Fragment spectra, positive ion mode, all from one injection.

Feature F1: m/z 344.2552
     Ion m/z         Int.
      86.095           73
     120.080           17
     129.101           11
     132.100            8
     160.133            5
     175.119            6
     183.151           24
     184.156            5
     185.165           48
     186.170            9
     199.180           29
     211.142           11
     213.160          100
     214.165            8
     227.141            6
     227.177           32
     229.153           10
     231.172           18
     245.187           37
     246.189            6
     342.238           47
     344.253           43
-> C17H34N3O4+; most likely C17H33N3O4 as [M+H]+. No structure assigned. Estimated probability 0.97. It comes off at 172 s.
Peak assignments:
- m/z 120.080 C8H10N+
- m/z 160.133 C8H18NO2+
- m/z 185.165 C10H21N2O+
- m/z 199.180 C11H23N2O+
- m/z 213.160 C11H21N2O2+
- m/z 231.172 C14H21N3+•
- m/z 245.187 C12H25N2O3+
- m/z 344.253 C17H34N3O4+ (precursor)

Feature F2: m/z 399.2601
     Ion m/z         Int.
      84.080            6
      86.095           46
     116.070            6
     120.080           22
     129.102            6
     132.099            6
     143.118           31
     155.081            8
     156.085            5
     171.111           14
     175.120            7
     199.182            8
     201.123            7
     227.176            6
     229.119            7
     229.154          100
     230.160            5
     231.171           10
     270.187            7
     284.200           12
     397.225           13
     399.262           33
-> C19H35N4O5+; most likely C19H34N4O5 as [M+H]+. No structure assigned. Estimated probability 0.97. It comes off at 175 s.
Peak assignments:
- m/z 84.080 C5H10N+
- m/z 116.070 C5H10NO2+
- m/z 120.080 C8H10N+
- m/z 129.102 C6H13N2O+
- m/z 143.118 C7H15N2O+
- m/z 155.081 C7H11N2O2+
- m/z 201.123 C9H17N2O3+
- m/z 229.154 C11H21N2O3+
- m/z 231.171 C11H23N2O3+
- m/z 284.200 C17H24N4+•
- m/z 399.262 C19H35N4O5+ (precursor)

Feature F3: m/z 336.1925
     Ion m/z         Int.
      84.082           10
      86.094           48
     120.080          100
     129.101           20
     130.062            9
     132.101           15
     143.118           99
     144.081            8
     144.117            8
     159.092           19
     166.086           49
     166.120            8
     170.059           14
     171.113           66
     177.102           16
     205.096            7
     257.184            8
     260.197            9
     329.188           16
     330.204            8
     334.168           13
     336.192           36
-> C17H26N3O4+; most likely C17H25N3O4 as [M+H]+. No structure assigned. Estimated probability 0.93. It comes off at 180 s.
Structure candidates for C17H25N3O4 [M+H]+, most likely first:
- Gly-Leu-Phe, CC(C)CC(NC(=O)CN)C(=O)NC(Cc1ccccc1)C(=O)O (19%)
- Leu-Gly-Phe, CC(C)CC(N)C(=O)NCC(=O)NC(Cc1ccccc1)C(=O)O (5%)
- Val-Ala-Phe, CC(NC(=O)C(N)C(C)C)C(=O)NC(Cc1ccccc1)C(=O)O (4%)
- something else (72%)
Peak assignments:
- m/z 120.080 C8H10N+
- m/z 129.101 C6H13N2O+
- m/z 132.101 C6H14NO2+
- m/z 143.118 C7H15N2O+
- m/z 144.081 C10H10N+
- m/z 159.092 C10H11N2+
- m/z 166.086 C9H12NO2+
- m/z 170.059 C11H8NO+
- m/z 171.113 C8H15N2O2+
- m/z 177.102 C10H13N2O+
- m/z 205.096 C11H13N2O2+
- m/z 336.192 C17H26N3O4+ (precursor)

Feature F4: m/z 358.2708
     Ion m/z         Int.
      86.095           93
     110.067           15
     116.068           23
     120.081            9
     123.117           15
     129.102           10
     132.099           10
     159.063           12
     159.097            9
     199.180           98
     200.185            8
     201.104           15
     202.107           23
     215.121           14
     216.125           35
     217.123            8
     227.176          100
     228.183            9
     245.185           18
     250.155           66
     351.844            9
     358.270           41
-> C18H36N3O4+; most likely C18H35N3O4 as [M+H]+. No structure assigned. Estimated probability 0.93. It comes off at 190 s.
Structure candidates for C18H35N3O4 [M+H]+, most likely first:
- Leu-leu-leu, CC(C)CC(N)C(=O)NC(CC(C)C)C(=O)NC(CC(C)C)C(=O)O (14%)
- Ile-Ile-Ile, CCC(C)C(N)C(=O)NC(C(=O)NC(C(=O)O)C(C)CC)C(C)CC (4%)
- Ile-Leu-Leu, CCC(C)C(N)C(=O)NC(CC(C)C)C(=O)NC(CC(C)C)C(=O)O (3%)
- Leu-Ile-Leu, CCC(C)C(NC(=O)C(N)CC(C)C)C(=O)NC(CC(C)C)C(=O)O (3%)
- something else (76%)
Peak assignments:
- m/z 120.081 C8H10N+
- m/z 123.117 C9H15+
- m/z 129.102 C6H13N2O+
- m/z 199.180 C11H23N2O+
- m/z 202.107 C9H16NO4+
- m/z 227.176 C12H23N2O2+
- m/z 245.185 C12H25N2O3+
- m/z 250.155 C15H22O3+•
- m/z 358.270 C18H36N3O4+ (precursor)

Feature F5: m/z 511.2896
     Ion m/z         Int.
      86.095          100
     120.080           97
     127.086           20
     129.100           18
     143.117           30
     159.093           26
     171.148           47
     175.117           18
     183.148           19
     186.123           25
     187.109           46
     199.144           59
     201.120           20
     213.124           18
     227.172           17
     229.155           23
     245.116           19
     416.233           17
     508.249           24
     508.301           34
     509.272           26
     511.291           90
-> Not annotated. It comes off at 219 s.

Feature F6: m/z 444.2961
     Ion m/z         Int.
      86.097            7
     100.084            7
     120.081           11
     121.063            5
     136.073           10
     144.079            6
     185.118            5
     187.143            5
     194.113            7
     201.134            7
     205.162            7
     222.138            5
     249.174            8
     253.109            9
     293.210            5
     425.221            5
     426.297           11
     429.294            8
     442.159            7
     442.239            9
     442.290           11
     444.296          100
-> Unassigned. It comes off at 250 s.

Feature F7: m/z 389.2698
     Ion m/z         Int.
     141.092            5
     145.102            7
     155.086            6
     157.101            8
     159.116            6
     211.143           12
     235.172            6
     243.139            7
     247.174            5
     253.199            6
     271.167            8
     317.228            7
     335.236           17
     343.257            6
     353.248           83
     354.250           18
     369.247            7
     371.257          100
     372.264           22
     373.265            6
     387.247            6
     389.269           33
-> The ion is C24H37O4+. Class: Steroids and steroid derivatives. Estimated probability 1.00. It comes off at 257 s.
Structure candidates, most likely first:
- 3beta-Hydroxy-11-oxo-5beta-chol-8-en-24-oic Acid, CC(CCC(=O)O)C1CCC2C3=C(C(=O)CC21C)C1(C)CCC(O)CC1CC3 as [M+H]+ (4%)
- 3,12-Diketocholanic acid, CC(CCC(=O)O)C1CCC2C3CCC4CC(=O)CCC4(C)C3CC(=O)C12C as [M+H]+ (4%)
- 3beta,7alpha,12alpha-Trihydroxychol-5-en-24-oic Acid, CC(CCC(=O)O)C1CCC2C3C(O)C=C4CC(O)CCC4(C)C3CC(O)C12C as [M+H-H2O]+ (3%)
- something else (89%)
Peak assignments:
- m/z 157.101 C12H13+
- m/z 159.116 C12H15+
- m/z 271.167 C18H23O2+
- m/z 335.236 C24H31O+
- m/z 353.248 C24H33O2+
- m/z 371.257 C24H35O3+
- m/z 389.269 C24H37O4+ (precursor)

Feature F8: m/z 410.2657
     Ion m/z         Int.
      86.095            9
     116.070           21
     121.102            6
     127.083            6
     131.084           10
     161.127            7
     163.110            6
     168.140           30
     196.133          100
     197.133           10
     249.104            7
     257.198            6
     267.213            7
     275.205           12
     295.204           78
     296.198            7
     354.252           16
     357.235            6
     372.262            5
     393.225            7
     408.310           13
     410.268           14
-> C21H36N3O5+; most likely C21H35N3O5 as [M+H]+. No structure assigned. Estimated probability 0.91. It comes off at 264 s.
Peak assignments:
- m/z 86.095 C5H12N+
- m/z 116.070 C5H10NO2+
- m/z 121.102 C9H13+
- m/z 161.127 C7H17N2O2+
- m/z 196.133 C11H18NO2+
- m/z 295.204 C19H25N3+•
- m/z 354.252 C19H34N2O4+•
- m/z 410.268 C21H36N3O5+ (precursor)

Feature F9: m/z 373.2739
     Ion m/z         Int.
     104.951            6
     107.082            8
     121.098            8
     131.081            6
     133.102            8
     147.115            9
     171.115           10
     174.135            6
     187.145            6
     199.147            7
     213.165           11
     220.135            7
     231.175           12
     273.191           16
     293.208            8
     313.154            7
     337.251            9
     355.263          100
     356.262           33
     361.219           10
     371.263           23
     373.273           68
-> The ion is C24H37O3+. Class: Steroids and steroid derivatives. Estimated probability 0.99. It comes off at 267 s.
Peak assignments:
- m/z 133.102 C10H13+
- m/z 231.175 C16H23O+
- m/z 337.251 C24H33O+
- m/z 355.263 C24H35O2+
- m/z 373.273 C24H37O3+ (precursor)

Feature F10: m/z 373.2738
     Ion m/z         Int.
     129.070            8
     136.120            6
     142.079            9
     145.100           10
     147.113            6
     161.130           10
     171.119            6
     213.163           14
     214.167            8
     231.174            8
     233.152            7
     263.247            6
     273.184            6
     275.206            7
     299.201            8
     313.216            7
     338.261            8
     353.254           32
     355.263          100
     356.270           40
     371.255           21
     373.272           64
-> The ion is C24H37O3+. Estimated probability 0.99. It comes off at 269 s.
Peak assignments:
- m/z 129.070 C10H9+
- m/z 145.100 C11H13+
- m/z 213.163 C16H21+
- m/z 231.174 C16H23O+
- m/z 273.184 C18H25O2+
- m/z 299.201 C20H27O2+
- m/z 313.216 C21H29O2+
- m/z 355.263 C24H35O2+
- m/z 356.270 C24H36O2+•
- m/z 373.272 C24H37O3+ (precursor)

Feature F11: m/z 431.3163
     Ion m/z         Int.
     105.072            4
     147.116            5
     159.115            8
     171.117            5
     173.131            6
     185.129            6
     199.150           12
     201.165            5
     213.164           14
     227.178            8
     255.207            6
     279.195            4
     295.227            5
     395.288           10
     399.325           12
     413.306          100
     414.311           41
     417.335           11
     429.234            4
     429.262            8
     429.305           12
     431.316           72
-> The ion is C27H43O4+. Estimated probability 1.00. It comes off at 300 s.
Peak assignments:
- m/z 147.116 C11H15+
- m/z 171.117 C13H15+
- m/z 213.164 C16H21+
- m/z 227.178 C17H23+
- m/z 279.195 C17H27O3+
- m/z 295.227 C18H31O3+
- m/z 413.306 C27H41O3+
- m/z 431.316 C27H43O4+ (precursor)

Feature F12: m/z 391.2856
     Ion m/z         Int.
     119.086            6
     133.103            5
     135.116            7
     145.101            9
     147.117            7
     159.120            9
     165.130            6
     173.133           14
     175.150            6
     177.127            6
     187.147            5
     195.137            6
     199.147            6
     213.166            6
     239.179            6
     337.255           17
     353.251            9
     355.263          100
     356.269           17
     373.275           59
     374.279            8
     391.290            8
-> The ion is C24H39O4+. Class: Steroids and steroid derivatives. Estimated probability 1.00. It comes off at 302 s.
Peak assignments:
- m/z 119.086 C9H11+
- m/z 135.116 C10H15+
- m/z 145.101 C11H13+
- m/z 147.117 C11H15+
- m/z 173.133 C13H17+
- m/z 177.127 C12H17O+
- m/z 187.147 C14H19+
- m/z 195.137 C12H19O2+
- m/z 199.147 C15H19+
- m/z 355.263 C24H35O2+
- m/z 373.275 C24H37O3+

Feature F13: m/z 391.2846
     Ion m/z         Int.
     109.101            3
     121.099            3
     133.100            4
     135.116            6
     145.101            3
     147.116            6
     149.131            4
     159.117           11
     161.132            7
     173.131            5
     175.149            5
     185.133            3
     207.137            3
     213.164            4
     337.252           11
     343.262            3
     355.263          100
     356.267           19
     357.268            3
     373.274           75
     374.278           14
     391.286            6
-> The ion is C24H39O4+. Class: Steroids and steroid derivatives. Estimated probability 1.00. It comes off at 307 s.
Peak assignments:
- m/z 135.116 C10H15+
- m/z 147.116 C11H15+
- m/z 159.117 C12H15+
- m/z 161.132 C12H17+
- m/z 175.149 C13H19+
- m/z 337.252 C24H33O+
- m/z 355.263 C24H35O2+
- m/z 373.274 C24H37O3+
- m/z 391.286 C24H39O4+ (precursor)

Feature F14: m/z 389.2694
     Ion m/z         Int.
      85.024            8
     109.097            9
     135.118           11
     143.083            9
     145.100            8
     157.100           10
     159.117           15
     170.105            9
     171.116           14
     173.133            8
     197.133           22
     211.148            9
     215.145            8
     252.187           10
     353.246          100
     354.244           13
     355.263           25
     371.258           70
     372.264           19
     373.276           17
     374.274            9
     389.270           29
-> The ion is C24H37O4+. Class: Steroids and steroid derivatives. Estimated probability 1.00. It comes off at 330 s.
Peak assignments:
- m/z 145.100 C11H13+
- m/z 157.100 C12H13+
- m/z 159.117 C12H15+
- m/z 171.116 C13H15+
- m/z 197.133 C15H17+
- m/z 211.148 C16H19+
- m/z 353.246 C24H33O2+
- m/z 371.258 C24H35O3+
- m/z 389.270 C24H37O4+ (precursor)

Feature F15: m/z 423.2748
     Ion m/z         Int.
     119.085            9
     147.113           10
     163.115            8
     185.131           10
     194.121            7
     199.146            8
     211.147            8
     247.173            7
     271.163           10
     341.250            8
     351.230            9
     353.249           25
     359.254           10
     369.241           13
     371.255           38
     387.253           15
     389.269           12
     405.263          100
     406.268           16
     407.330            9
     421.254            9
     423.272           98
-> The ion is C24H39O6+. Estimated probability 0.96. It comes off at 332 s.
Peak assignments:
- m/z 119.085 C9H11+
- m/z 185.131 C14H17+
- m/z 211.147 C16H19+
- m/z 351.230 C24H31O2+
- m/z 369.241 C24H33O3+
- m/z 387.253 C24H35O4+
- m/z 405.263 C24H37O5+
- m/z 423.272 C24H39O6+ (precursor)

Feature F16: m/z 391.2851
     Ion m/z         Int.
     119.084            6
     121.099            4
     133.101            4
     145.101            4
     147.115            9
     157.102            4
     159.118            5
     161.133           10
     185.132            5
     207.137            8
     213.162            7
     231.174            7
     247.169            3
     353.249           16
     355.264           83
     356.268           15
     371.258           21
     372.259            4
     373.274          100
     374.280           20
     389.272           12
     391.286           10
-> C24H40O5, [M+H-H2O]+: cholic acid or an isomer (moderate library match). C1CC(O)CC2CC(O)C3C(CC(O)C4(C)C(C(C)CCC(=O)O)CCC34)C12C. Belongs to Steroids and steroid derivatives. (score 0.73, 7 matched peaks). It comes off at 338 s.
Peak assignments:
- m/z 133.101 C10H13+
- m/z 145.101 C11H13+
- m/z 161.133 C12H17+
- m/z 185.132 C14H17+
- m/z 207.137 C13H19O2+
- m/z 247.169 C16H23O2+
- m/z 355.264 C24H35O2+
- m/z 373.274 C24H37O3+
- m/z 391.286 C24H39O4+ (precursor)

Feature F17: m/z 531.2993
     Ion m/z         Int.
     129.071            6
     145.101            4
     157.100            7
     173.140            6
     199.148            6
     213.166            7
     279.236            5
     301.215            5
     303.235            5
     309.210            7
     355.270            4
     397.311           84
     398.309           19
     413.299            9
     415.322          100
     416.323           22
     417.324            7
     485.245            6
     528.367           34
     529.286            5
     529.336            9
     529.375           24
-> The ion is C27H47O8S+. Class: Steroids and steroid derivatives. Estimated probability 0.98. It comes off at 349 s.
Structure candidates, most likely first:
- 5beta-scymnol sulfate, CC(CCC(O)C(CO)COS(=O)(=O)O)C1CCC2C3C(O)CC4CC(O)CCC4(C)C3CC(O)C12C as [M+H-H2O]+ (19%)
- CC(CCCC(C)C1CCC2C3C(O)CC4CC(OS(=O)(=O)O)CCC4(C)C3CC(O)C12C)C(=O)O as [M+H]+ (in silico) (3%)
- something else (78%)
Peak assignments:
- m/z 145.101 C11H13+
- m/z 157.100 C12H13+
- m/z 199.148 C15H19+
- m/z 213.166 C13H25S+
- m/z 301.215 C20H29O2+
- m/z 303.235 C17H35O2S+
- m/z 309.210 C15H33O4S+
- m/z 397.311 C24H45O2S+
- m/z 415.322 C24H47O3S+

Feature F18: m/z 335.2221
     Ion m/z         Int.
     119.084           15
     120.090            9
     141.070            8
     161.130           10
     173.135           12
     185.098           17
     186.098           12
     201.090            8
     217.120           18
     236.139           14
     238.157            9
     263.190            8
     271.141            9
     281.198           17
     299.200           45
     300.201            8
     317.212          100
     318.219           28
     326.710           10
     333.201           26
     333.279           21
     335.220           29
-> The ion is C20H31O4+. Estimated probability 0.99. It comes off at 357 s.
Peak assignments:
- m/z 141.070 C11H9+
- m/z 299.200 C20H27O2+
- m/z 317.212 C20H29O3+
- m/z 318.219 C20H30O3+•
- m/z 335.220 C20H31O4+ (precursor)

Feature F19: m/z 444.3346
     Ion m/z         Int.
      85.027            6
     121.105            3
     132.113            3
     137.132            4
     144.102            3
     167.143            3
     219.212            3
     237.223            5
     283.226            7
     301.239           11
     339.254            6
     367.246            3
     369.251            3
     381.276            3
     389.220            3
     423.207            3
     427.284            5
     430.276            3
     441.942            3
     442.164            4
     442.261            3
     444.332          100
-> acylcarnitine; CAR 17:1;O2; C24H45NO6; [M+H]+. The places of the oxygens and of any double bond are not determined. It comes off at 362 s.
Peak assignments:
- m/z 85.027 C4H5O2+
- m/z 137.132 C10H17+
- m/z 144.102 C7H14NO2+
- m/z 167.143 C11H19O+
- m/z 283.226 C17H31O3+
- m/z 339.254 C23H33NO+•
- m/z 367.246 C21H35O5+
- m/z 369.251 C20H35NO5+•
- m/z 444.332 C24H46NO6+ (precursor)

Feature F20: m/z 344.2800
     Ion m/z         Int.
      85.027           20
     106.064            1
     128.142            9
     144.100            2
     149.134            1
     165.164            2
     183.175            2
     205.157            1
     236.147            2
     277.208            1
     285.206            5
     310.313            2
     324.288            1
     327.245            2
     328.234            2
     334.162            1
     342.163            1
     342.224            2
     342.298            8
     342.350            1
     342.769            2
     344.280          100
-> The ion is C19H38NO4+. Class: Fatty Acyls. Estimated probability 0.99. It comes off at 374 s.
Peak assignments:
- m/z 85.027 C4H5O2+
- m/z 106.064 C7H8N+
- m/z 165.164 C12H21+
- m/z 285.206 C16H29O4+
- m/z 344.280 C19H38NO4+ (precursor)

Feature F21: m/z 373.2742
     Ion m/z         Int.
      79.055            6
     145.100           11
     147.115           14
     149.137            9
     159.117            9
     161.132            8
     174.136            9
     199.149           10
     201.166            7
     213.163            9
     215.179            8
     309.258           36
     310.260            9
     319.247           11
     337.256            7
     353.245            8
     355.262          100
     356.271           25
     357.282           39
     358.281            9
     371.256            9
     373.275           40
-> The ion is C24H37O3+. Class: Steroids and steroid derivatives. Estimated probability 1.00. It comes off at 379 s.
Peak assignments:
- m/z 79.055 C6H7+
- m/z 159.117 C12H15+
- m/z 161.132 C12H17+
- m/z 213.163 C16H21+
- m/z 215.179 C16H23+
- m/z 309.258 C23H33+
- m/z 355.262 C24H35O2+
- m/z 356.271 C24H36O2+•
- m/z 373.275 C24H37O3+ (precursor)

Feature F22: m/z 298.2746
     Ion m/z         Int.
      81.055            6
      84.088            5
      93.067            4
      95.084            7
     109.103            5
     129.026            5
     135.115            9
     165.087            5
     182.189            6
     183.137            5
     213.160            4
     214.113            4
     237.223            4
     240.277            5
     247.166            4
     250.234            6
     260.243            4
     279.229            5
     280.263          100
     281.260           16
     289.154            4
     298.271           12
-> The ion is C18H36NO2+. Estimated probability 0.99. It comes off at 385 s.
Peak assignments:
- m/z 95.084 C7H11+
- m/z 183.137 C11H19O2+
- m/z 280.263 C18H34NO+
- m/z 298.271 C18H36NO2+ (precursor)

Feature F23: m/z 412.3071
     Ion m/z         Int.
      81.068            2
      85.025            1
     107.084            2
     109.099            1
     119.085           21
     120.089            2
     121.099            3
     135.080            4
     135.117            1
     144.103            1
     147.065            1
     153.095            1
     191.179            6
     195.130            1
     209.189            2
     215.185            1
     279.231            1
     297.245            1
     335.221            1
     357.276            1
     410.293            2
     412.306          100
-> The ion is C23H42NO5+. Estimated probability 0.90. It comes off at 387 s.
Peak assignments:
- m/z 119.085 C9H11+
- m/z 135.080 C9H11O+
- m/z 135.117 C10H15+
- m/z 147.065 C6H11O4+
- m/z 191.179 C14H23+
- m/z 209.189 C14H25O+
- m/z 279.231 C18H31O2+
- m/z 335.221 C20H31O4+
- m/z 412.306 C23H42NO5+ (precursor)

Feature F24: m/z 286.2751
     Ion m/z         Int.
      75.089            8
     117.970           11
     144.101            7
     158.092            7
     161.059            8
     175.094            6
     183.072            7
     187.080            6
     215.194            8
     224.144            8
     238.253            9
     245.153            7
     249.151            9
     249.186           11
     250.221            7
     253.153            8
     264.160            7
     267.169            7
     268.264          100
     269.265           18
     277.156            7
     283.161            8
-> The ion is C17H36NO2+. Estimated probability 0.98. It comes off at 398 s.
Peak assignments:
- m/z 144.101 C7H14NO2+
- m/z 238.253 C16H32N+
- m/z 268.264 C17H34NO+

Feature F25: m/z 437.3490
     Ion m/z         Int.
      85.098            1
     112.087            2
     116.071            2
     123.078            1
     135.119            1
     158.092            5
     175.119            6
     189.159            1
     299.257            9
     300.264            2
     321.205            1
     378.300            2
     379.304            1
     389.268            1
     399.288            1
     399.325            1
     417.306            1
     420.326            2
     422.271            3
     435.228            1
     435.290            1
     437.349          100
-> C24H45N4O3+; most likely C24H44N4O3 as [M+H]+. No structure assigned. Class: Carboxylic acids and derivatives. Estimated probability 0.98. It comes off at 423 s.
Peak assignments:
- m/z 112.087 C5H10N3+
- m/z 116.071 C5H10NO2+
- m/z 158.092 C6H12N3O2+
- m/z 175.119 C6H15N4O2+
- m/z 189.159 C9H21N2O2+
- m/z 299.257 C18H35O3+
- m/z 300.264 C16H34N3O2+
- m/z 378.300 C23H40NO3+
- m/z 437.349 C24H45N4O3+ (precursor)

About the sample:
Organism: Mus musculus
MS platform: maXis
Preparation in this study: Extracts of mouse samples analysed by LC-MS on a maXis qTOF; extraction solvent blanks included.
Genotype: Iga knockout
Model: MUP-uPA
Project: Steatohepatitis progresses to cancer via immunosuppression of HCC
Keywords: HCC, NAFLD, NASH
